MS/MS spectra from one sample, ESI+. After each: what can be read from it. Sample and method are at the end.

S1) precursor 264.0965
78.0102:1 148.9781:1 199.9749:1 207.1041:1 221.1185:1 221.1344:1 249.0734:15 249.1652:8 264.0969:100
Not annotated. RT 11.7 min.

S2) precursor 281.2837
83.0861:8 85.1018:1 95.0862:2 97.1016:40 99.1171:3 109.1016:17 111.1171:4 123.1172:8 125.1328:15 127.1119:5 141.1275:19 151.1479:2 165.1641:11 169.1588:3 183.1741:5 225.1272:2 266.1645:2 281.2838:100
Ion formula C19H37O+; adduct and structure open. (p = 0.97). RT 11.9 min.
Assigned peaks: m/z 281.2838 C19H37O+ (precursor); m/z 183.1741 C12H23O+; m/z 169.1588 C11H21O+; m/z 165.1641 C12H21+; m/z 141.1275 C9H17O+; m/z 127.1119 C8H15O+; m/z 125.1328 C9H17+; m/z 123.1172 C9H15+; m/z 111.1171 C8H15+; m/z 109.1016 C8H13+; m/z 99.1171 C7H15+; m/z 97.1016 C7H13+; m/z 95.0862 C7H11+; m/z 83.0861 C6H11+

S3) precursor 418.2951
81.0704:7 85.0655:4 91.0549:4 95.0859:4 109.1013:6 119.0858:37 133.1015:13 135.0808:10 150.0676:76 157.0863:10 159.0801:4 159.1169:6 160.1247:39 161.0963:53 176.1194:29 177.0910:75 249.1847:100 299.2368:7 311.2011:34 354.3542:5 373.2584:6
Ion C25H40NO4+, likely [M+NH4]+ of C25H36O4; structure open. Likely class: Benzene and substituted derivatives. (p = 0.93). RT 11.4 min.
Assigned peaks: m/z 299.2368 C21H31O+; m/z 249.1847 C16H25O2+; m/z 177.0910 C11H13O2+; m/z 176.1194 C12H16O+•; m/z 161.0963 C11H13O+; m/z 160.1247 C12H16+•; m/z 159.1169 C12H15+; m/z 159.0801 C11H11O+; m/z 157.0863 C8H13O3+; m/z 150.0676 C9H10O2+•; m/z 135.0808 C9H11O+; m/z 133.1015 C10H13+; m/z 119.0858 C9H11+; m/z 109.1013 C8H13+; m/z 95.0859 C7H11+; m/z 81.0704 C6H9+

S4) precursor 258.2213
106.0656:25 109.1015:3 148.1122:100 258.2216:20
Ion formula C18H28N+; adduct and structure open. (p = 1.00). RT 11.7 min.
Assigned peaks: m/z 258.2216 C18H28N+ (precursor); m/z 148.1122 C10H14N+; m/z 106.0656 C7H8N+

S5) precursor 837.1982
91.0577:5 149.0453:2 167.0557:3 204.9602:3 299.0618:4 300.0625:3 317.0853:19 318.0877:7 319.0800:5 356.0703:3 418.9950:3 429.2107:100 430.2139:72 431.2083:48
Unassigned. RT 11.6 min.

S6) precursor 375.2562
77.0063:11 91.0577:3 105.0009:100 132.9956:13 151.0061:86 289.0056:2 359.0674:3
Ion C20H39O4S+, likely [M+H]+ of C20H38O4S; structure open. (p = 0.96). RT 11.5 min.
Assigned peaks: m/z 151.0061 C4H7O4S+; m/z 132.9956 C4H5O3S+; m/z 105.0009 C3H5O2S+; m/z 77.0063 C2H5OS+

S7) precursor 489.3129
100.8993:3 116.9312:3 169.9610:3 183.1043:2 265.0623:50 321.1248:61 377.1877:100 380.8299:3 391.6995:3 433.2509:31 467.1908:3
Ion C29H46O4P+, likely [M+H]+ of C29H45O4P; structure open. Likely class: Organic phosphoric acids and derivatives. (p = 0.94). RT 11.9 min.
Possible structures for C29H45O4P [M+H]+ (probability): bis(2,4-ditert-butylphenyl) methyl phosphate, COP(=O)(Oc1ccc(C(C)(C)C)cc1C(C)(C)C)Oc1ccc(C(C)(C)C)cc1C(C)(C)C, p=0.30; Cc1cc(C(C)(C)C)c(OP(=O)(O)Oc2ccc(C(C)(C)C)cc2C(C)(C)C)c(C(C)(C)C)c1 (in silico), p=0.08; something else, p=0.62
Assigned peaks: m/z 433.2509 C25H38O4P+; m/z 377.1877 C21H30O4P+; m/z 321.1248 C17H22O4P+; m/z 265.0623 C13H14O4P+

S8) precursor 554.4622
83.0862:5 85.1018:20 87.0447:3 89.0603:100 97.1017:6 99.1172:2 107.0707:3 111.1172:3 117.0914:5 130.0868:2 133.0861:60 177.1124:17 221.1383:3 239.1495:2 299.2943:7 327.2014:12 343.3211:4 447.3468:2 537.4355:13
Level 3: related to the [M+NH4]+ ion of Polidocanol, CCCCCCCCCCCCOCCOCCOCCOCCOCCOCCOCCOCCOCCO, with -CH2O2 (-46.0055 Da). That gives C29H60O8 ([M+NH4]+). Treat the relationship as a lead only. RT 11.6 min.
Assigned peaks: m/z 537.4355 C29H61O8+; m/z 327.2014 C14H31O8+; m/z 239.1495 C10H23O6+; m/z 117.0914 C6H13O2+; m/z 111.1172 C8H15+; m/z 107.0707 C4H11O3+; m/z 99.1172 C7H15+; m/z 97.1017 C7H13+; m/z 87.0447 C4H7O2+; m/z 85.1018 C6H13+; m/z 83.0862 C6H11+

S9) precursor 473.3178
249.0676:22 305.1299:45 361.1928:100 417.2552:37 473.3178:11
Ion C29H46O3P+, likely [M+H]+ of C29H45O3P; structure open. Likely class: Benzene and substituted derivatives. (p = 0.92). RT 11.9 min.
Possible structures for C29H45O3P [M+H]+ (probability): CC(C)(C)c1ccc(OP(C)(=O)Oc2ccc(C(C)(C)C)cc2C(C)(C)C)c(C(C)(C)C)c1, p=0.25; bis(2,4-ditert-butylphenyl) methyl phosphite, COP(Oc1ccc(C(C)(C)C)cc1C(C)(C)C)Oc1ccc(C(C)(C)C)cc1C(C)(C)C, p=0.14; Cc1cc(C(C)(C)C)c(OP(O)Oc2ccc(C(C)(C)C)cc2C(C)(C)C)c(C(C)(C)C)c1, p=0.11; something else, p=0.50
Assigned peaks: m/z 473.3178 C29H46O3P+ (precursor); m/z 417.2552 C25H38O3P+; m/z 361.1928 C21H30O3P+; m/z 305.1299 C17H22O3P+; m/z 249.0676 C13H14O3P+

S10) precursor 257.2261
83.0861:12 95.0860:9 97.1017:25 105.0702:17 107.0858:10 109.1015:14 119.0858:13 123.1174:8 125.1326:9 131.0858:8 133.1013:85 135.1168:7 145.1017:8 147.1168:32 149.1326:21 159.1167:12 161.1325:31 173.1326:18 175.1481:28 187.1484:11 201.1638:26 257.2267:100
Ion formula C19H29+; adduct and structure open. (p = 1.00). RT 12.6 min.
Assigned peaks: m/z 257.2267 C19H29+ (precursor); m/z 201.1638 C15H21+; m/z 187.1484 C14H19+; m/z 175.1481 C13H19+; m/z 173.1326 C13H17+; m/z 161.1325 C12H17+; m/z 159.1167 C12H15+; m/z 149.1326 C11H17+; m/z 147.1168 C11H15+; m/z 145.1017 C11H13+; m/z 135.1168 C10H15+; m/z 133.1013 C10H13+; m/z 131.0858 C10H11+; m/z 125.1326 C9H17+; m/z 123.1174 C9H15+; m/z 119.0858 C9H11+; m/z 109.1015 C8H13+; m/z 107.0858 C8H11+; m/z 105.0702 C8H9+; m/z 97.1017 C7H13+; m/z 95.0860 C7H11+; m/z 83.0861 C6H11+

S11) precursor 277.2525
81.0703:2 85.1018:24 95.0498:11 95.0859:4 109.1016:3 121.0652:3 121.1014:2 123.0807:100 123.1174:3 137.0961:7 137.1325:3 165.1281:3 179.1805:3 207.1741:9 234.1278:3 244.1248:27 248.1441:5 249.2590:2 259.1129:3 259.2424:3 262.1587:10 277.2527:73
Ion formula C19H33O+; adduct and structure open. (p = 0.99). RT 11.3 min.
Assigned peaks: m/z 277.2527 C19H33O+ (precursor); m/z 207.1741 C14H23O+; m/z 137.0961 C9H13O+; m/z 123.0807 C8H11O+; m/z 95.0498 C6H7O+; m/z 85.1018 C6H13+

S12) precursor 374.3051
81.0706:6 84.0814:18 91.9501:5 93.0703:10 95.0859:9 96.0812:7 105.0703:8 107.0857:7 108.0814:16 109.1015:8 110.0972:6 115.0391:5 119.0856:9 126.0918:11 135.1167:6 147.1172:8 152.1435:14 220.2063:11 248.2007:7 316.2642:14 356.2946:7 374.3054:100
Ion formula C24H40NO2+; adduct and structure open. (p = 0.98). RT 11.7 min.
Assigned peaks: m/z 374.3054 C24H40NO2+ (precursor); m/z 356.2946 C24H38NO+; m/z 316.2642 C21H34NO+; m/z 248.2007 C16H26NO+; m/z 220.2063 C15H26N+; m/z 152.1435 C10H18N+; m/z 147.1172 C11H15+; m/z 135.1167 C10H15+; m/z 126.0918 C7H12NO+; m/z 119.0856 C9H11+; m/z 110.0972 C7H12N+; m/z 109.1015 C8H13+; m/z 108.0814 C7H10N+; m/z 107.0857 C8H11+; m/z 105.0703 C8H9+; m/z 96.0812 C6H10N+; m/z 95.0859 C7H11+; m/z 93.0703 C7H9+; m/z 84.0814 C5H10N+; m/z 81.0706 C6H9+

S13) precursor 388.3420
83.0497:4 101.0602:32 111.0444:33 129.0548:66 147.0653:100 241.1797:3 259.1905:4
Ion formula C22H46NO4+; adduct and structure open. Likely class: Fatty Acyls. (p = 1.00). RT 11.9 min.
Assigned peaks: m/z 259.1905 C14H27O4+; m/z 147.0653 C6H11O4+; m/z 129.0548 C6H9O3+; m/z 111.0444 C6H7O2+; m/z 101.0602 C5H9O2+

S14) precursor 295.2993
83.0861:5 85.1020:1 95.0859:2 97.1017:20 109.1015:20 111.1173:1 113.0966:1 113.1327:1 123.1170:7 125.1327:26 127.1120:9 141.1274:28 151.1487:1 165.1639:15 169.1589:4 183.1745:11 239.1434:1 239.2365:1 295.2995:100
Ion formula C20H39O+; adduct and structure open. (p = 0.92). RT 12.1 min.
Assigned peaks: m/z 295.2995 C20H39O+ (precursor); m/z 183.1745 C12H23O+; m/z 169.1589 C11H21O+; m/z 165.1639 C12H21+; m/z 141.1274 C9H17O+; m/z 127.1120 C8H15O+; m/z 125.1327 C9H17+; m/z 123.1170 C9H15+; m/z 109.1015 C8H13+; m/z 97.1017 C7H13+; m/z 95.0859 C7H11+; m/z 83.0861 C6H11+

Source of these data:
Source given for the study: environmental samples
Mass spectrometer: Q Exactive
Study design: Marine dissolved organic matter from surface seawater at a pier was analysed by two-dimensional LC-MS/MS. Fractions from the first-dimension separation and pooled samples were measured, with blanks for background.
Method: acidic mobile phase
Material: seawater dissolved organic matter
Setting: surface seawater, pier
Title: 2D-DOM I
